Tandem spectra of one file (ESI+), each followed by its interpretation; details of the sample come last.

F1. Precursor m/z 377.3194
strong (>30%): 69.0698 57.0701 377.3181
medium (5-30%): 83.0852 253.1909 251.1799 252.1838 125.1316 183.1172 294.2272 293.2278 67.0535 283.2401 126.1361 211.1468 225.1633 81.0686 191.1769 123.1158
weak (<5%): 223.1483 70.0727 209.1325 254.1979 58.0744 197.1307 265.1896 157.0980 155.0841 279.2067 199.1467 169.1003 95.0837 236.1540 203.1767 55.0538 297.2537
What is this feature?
Ion formula C28H41+; adduct and structure open. Class: Steroids and steroid derivatives. Estimated probability 1.00. RT 17.5 min.
Assigned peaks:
m/z 377.3181 precursor
m/z 293.2278 C22H29+ (loss of C6H12)
m/z 283.2401 C21H31+ (loss of C7H10)
m/z 251.1799 C19H23+
m/z 225.1633 C17H21+
m/z 223.1483 C17H19+
m/z 211.1468 C16H19+
m/z 209.1325 C16H17+
m/z 183.1172 C14H15+
m/z 125.1316 C9H17+
m/z 123.1158 C9H15+
m/z 83.0852 C6H11+
m/z 69.0698 C5H9+
m/z 67.0535 C5H7+
m/z 57.0701 C4H9+

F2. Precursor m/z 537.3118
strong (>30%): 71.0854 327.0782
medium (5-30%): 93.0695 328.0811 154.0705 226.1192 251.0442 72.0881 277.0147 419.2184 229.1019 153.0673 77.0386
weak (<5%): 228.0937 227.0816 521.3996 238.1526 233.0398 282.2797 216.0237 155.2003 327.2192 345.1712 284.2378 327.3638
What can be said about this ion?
Ion formula C33H46O4P+; adduct and structure open. Estimated probability 0.96. RT 17.5 min.
Assigned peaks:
m/z 327.0782 C18H16O4P+
m/z 229.1019 C18H13+
m/z 153.0673 C5H14O3P+
m/z 93.0695 C7H9+
m/z 77.0386 C6H5+
m/z 71.0854 C5H11+

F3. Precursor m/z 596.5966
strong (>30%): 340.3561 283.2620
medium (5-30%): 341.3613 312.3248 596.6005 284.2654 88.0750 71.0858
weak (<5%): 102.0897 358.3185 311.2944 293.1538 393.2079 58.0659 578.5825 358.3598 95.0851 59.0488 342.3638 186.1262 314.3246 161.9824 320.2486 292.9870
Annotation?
Ion formula probably C38H78NO3+. Estimated probability 0.59. RT 17.6 min.
Assigned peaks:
m/z 596.6005 precursor
m/z 340.3561 C22H46NO+
m/z 312.3248 C20H42NO+
m/z 311.2944 C20H39O2+
m/z 283.2620 C18H35O2+
m/z 88.0750 C4H10NO+
m/z 71.0858 C5H11+

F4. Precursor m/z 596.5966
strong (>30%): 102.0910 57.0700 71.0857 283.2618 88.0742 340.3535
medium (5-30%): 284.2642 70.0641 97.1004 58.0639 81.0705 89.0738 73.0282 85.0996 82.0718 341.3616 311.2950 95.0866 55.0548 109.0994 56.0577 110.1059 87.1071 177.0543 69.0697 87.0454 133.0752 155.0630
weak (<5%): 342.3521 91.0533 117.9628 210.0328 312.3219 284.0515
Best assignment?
Ion formula C38H78NO3+; adduct and structure open. Estimated probability 0.99. RT 17.6 min.
Assigned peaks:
m/z 311.2950 C20H39O2+
m/z 283.2618 C18H35O2+
m/z 97.1004 C7H13+
m/z 81.0705 C6H9+
m/z 73.0282 C3H5O2+
m/z 71.0857 C5H11+
m/z 69.0697 C5H9+
m/z 57.0700 C4H9+
m/z 55.0548 C4H7+

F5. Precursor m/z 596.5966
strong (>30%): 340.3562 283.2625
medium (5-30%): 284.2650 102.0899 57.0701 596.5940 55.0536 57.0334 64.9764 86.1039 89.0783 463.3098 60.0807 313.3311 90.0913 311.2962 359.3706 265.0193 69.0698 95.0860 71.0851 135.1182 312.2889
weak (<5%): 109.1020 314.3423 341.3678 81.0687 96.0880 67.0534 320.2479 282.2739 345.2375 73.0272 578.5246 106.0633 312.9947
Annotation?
Ion formula C38H78NO3+; adduct and structure open. Estimated probability 0.93. RT 17.7 min.
Assigned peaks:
m/z 596.5940 precursor
m/z 340.3562 C22H46NO+
m/z 314.3423 C20H44NO+
m/z 312.2889 C19H38NO2+
m/z 283.2625 C18H35O2+
m/z 109.1020 C8H13+
m/z 95.0860 C7H11+
m/z 90.0913 C4H12NO+
m/z 81.0687 C6H9+
m/z 71.0851 C5H11+
m/z 69.0698 C5H9+
m/z 60.0807 C3H10N+
m/z 57.0701 C4H9+
m/z 57.0334 C3H5O+
m/z 55.0536 C4H7+

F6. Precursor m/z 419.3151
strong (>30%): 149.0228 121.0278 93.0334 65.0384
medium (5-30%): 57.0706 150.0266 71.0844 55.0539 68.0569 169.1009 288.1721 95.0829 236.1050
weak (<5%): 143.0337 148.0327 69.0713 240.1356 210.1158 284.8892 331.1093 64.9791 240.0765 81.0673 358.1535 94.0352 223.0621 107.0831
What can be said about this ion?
Formula C26H42O4, ion [M+H]+. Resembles Diisononyl phthalate (CC(C)CCCCCCOC(=O)c1ccccc1C(=O)OCCCCCCC(C)C) but not peak for peak; possibly an isomer. RT 17.7 min.
Assigned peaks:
m/z 149.0228 C8H5O3+
m/z 121.0278 C7H5O2+
m/z 93.0334 C6H5O+
m/z 71.0844 C5H11+
m/z 65.0384 C5H5+
m/z 57.0706 C4H9+

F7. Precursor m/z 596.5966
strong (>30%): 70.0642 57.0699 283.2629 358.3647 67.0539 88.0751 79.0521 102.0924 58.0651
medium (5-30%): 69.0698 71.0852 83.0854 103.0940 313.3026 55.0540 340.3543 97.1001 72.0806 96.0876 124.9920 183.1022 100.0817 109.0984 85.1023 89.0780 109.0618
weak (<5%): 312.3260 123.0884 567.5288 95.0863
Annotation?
Ion formula C38H78NO3+; adduct and structure open. Estimated probability 0.99. RT 17.7 min.
Assigned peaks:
m/z 312.3260 C20H42NO+
m/z 283.2629 C18H35O2+
m/z 97.1001 C7H13+
m/z 83.0854 C6H11+
m/z 71.0852 C5H11+
m/z 69.0698 C5H9+
m/z 67.0539 C5H7+
m/z 57.0699 C4H9+
m/z 55.0540 C4H7+

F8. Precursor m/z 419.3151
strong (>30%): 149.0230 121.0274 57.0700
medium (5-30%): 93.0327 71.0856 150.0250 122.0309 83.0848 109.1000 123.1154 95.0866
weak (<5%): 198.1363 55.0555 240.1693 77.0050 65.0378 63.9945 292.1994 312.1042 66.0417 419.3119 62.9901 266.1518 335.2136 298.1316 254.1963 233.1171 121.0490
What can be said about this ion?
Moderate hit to Diisononyl phthalate, CC(C)CCCCCCOC(=O)c1ccccc1C(=O)OCCCCCCC(C)C; C26H42O4 as [M+H]+. The formula is firmer than the structure. RT 17.7 min.
Assigned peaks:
m/z 419.3119 precursor
m/z 149.0230 C8H5O3+
m/z 121.0274 C7H5O2+
m/z 93.0327 C6H5O+
m/z 71.0856 C5H11+
m/z 65.0378 C5H5+
m/z 57.0700 C4H9+

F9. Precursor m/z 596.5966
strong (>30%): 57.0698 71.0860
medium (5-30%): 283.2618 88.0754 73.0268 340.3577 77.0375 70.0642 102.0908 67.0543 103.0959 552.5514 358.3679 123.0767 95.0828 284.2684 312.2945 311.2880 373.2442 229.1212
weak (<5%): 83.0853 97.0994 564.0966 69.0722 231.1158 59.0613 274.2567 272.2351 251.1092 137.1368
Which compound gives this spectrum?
Ion formula C38H78NO3+; adduct and structure open. Estimated probability 0.99. RT 17.7 min.
Assigned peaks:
m/z 358.3679 C22H48NO2+
m/z 340.3577 C22H46NO+
m/z 283.2618 C18H35O2+
m/z 83.0853 C6H11+
m/z 77.0375 C6H5+
m/z 71.0860 C5H11+
m/z 67.0543 C5H7+
m/z 57.0698 C4H9+

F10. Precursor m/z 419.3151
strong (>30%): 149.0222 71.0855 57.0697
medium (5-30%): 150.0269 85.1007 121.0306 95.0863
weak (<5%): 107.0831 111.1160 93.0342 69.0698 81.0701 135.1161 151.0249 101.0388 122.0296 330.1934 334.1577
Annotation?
[M+H]+ of Diisononyl phthalate (C26H42O4); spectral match. C(C)(C)CCCCCCOC(=O)c1ccccc1C(=O)OCCCCCCC(C)C Regioisomers cannot be ruled out by MS2. RT 17.8 min.
Assigned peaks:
m/z 149.0222 C8H5O3+
m/z 85.1007 C6H13+
m/z 71.0855 C5H11+
m/z 57.0697 C4H9+

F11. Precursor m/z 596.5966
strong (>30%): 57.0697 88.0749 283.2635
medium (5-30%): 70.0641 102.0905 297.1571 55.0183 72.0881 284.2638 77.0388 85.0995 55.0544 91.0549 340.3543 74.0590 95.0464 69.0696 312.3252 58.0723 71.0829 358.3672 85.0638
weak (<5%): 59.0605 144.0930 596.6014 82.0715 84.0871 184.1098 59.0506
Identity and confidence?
Ion formula C38H78NO3+; adduct and structure open. Estimated probability 0.99. RT 17.8 min.
Assigned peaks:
m/z 596.6014 precursor
m/z 358.3672 C22H48NO2+
m/z 312.3252 C20H42NO+
m/z 283.2635 C18H35O2+
m/z 91.0549 C7H7+
m/z 85.0638 C5H9O+
m/z 77.0388 C6H5+
m/z 69.0696 C5H9+
m/z 57.0697 C4H9+
m/z 55.0544 C4H7+
m/z 55.0183 C3H3O+

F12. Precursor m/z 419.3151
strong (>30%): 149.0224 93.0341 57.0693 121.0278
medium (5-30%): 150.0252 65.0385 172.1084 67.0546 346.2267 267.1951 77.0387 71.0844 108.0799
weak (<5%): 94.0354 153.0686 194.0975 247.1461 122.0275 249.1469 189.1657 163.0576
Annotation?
Level 3: C26H42O4 | [M+H]+ | Diisononyl phthalate or isomer | CC(C)CCCCCCOC(=O)c1ccccc1C(=O)OCCCCCCC(C)C. RT 17.8 min.
Assigned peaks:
m/z 149.0224 C8H5O3+
m/z 121.0278 C7H5O2+
m/z 93.0341 C6H5O+
m/z 71.0844 C5H11+
m/z 65.0385 C5H5+
m/z 57.0693 C4H9+

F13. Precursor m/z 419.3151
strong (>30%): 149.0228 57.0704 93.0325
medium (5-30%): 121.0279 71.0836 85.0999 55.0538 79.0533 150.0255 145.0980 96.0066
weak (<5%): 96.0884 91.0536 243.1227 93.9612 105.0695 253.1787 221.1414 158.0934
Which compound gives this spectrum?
Tentative: Diisononyl phthalate (C26H42O4, [M+H]+), CC(C)CCCCCCOC(=O)c1ccccc1C(=O)OCCCCCCC(C)C, or a close isomer. RT 17.9 min.
Assigned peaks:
m/z 149.0228 C8H5O3+
m/z 121.0279 C7H5O2+
m/z 93.0325 C6H5O+
m/z 57.0704 C4H9+

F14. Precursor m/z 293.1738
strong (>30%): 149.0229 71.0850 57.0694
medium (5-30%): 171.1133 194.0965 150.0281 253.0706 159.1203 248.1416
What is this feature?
Likely formula C17H24O4 ([M+H]+, ion C17H25O4+). Estimated probability 0.91. RT 18.0 min.
Chance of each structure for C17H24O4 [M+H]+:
monoisononyl phthalate, CC(C)CCCCCCOC(=O)c1ccccc1C(=O)O (12%)
2-nonoxycarbonylbenzoic acid, CCCCCCCCCOC(=O)c1ccccc1C(=O)O (4%)
not listed (84%)
Assigned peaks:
m/z 149.0229 C8H5O3+
m/z 71.0850 C5H11+
m/z 57.0694 C4H9+

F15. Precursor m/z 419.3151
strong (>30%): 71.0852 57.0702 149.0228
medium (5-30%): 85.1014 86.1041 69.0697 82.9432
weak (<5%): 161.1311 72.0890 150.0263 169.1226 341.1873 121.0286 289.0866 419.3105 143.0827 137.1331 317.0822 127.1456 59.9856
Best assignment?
Neutral formula C26H42O4 ([M+H]+); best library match Diisononyl phthalate, SMILES CC(C)CCCCCCOC(=O)c1ccccc1C(=O)OCCCCCCC(C)C. A positional isomer or stereoisomer could give the same spectrum. RT 18.1 min.
Assigned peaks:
m/z 419.3105 precursor
m/z 149.0228 C8H5O3+
m/z 121.0286 C7H5O2+
m/z 85.1014 C6H13+
m/z 71.0852 C5H11+
m/z 57.0702 C4H9+

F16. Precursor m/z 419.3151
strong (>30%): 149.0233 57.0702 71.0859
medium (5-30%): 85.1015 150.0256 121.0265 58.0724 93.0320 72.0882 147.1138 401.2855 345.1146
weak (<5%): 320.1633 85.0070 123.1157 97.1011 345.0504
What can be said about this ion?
Level 2: Diisononyl phthalate | C26H42O4 | [M+H]+ | CC(C)CCCCCCOC(=O)c1ccccc1C(=O)OCCCCCCC(C)C Stereochemistry is not determined. RT 18.2 min.
Assigned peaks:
m/z 149.0233 C8H5O3+
m/z 85.1015 C6H13+
m/z 71.0859 C5H11+
m/z 57.0702 C4H9+

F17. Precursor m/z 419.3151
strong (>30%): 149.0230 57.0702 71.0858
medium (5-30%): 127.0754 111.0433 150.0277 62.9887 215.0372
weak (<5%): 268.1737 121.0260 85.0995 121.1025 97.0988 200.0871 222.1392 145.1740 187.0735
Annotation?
[M+H]+ of Diisononyl phthalate (C26H42O4); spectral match. CC(C)CCCCCCOC(=O)c1ccccc1C(=O)OCCCCCCC(C)C No standard was run, so an isomer is possible. RT 18.2 min.
Assigned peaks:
m/z 149.0230 C8H5O3+
m/z 71.0858 C5H11+
m/z 57.0702 C4H9+

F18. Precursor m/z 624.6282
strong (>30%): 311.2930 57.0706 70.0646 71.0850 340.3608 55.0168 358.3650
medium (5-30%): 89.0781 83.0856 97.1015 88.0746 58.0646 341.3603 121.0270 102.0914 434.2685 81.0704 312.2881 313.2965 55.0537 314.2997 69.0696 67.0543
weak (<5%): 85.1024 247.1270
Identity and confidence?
Ion formula C40H82NO3+; adduct and structure open. Estimated probability 0.99. RT 18.2 min.
Chance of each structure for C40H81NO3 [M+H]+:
2-[2-hydroxyethyl(octadecyl)amino]ethyl octadecanoate, CCCCCCCCCCCCCCCCCCN(CCO)CCOC(=O)CCCCCCCCCCCCCCCCC (48%)
not listed (52%)
Assigned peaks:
m/z 312.2881 C19H38NO2+
m/z 311.2930 C20H39O2+
m/z 102.0914 C5H12NO+
m/z 97.1015 C7H13+
m/z 88.0746 C4H10NO+
m/z 83.0856 C6H11+
m/z 81.0704 C6H9+
m/z 71.0850 C5H11+
m/z 70.0646 C4H8N+
m/z 69.0696 C5H9+
m/z 67.0543 C5H7+
m/z 58.0646 C3H8N+
m/z 57.0706 C4H9+
m/z 55.0537 C4H7+
m/z 55.0168 C3H3O+

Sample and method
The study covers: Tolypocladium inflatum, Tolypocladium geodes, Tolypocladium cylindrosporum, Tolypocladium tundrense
Instrument: 6545 Q-TOF LC/MS
Study design: Prefractions and HPLC fractions from four Tolypocladium fungal species were analysed by LC-MS and molecular networking to find peptaibols and related peptides such as tolypocladamide. The runs include methanol blanks and successive fractionation steps of T. inflatum.
Preparation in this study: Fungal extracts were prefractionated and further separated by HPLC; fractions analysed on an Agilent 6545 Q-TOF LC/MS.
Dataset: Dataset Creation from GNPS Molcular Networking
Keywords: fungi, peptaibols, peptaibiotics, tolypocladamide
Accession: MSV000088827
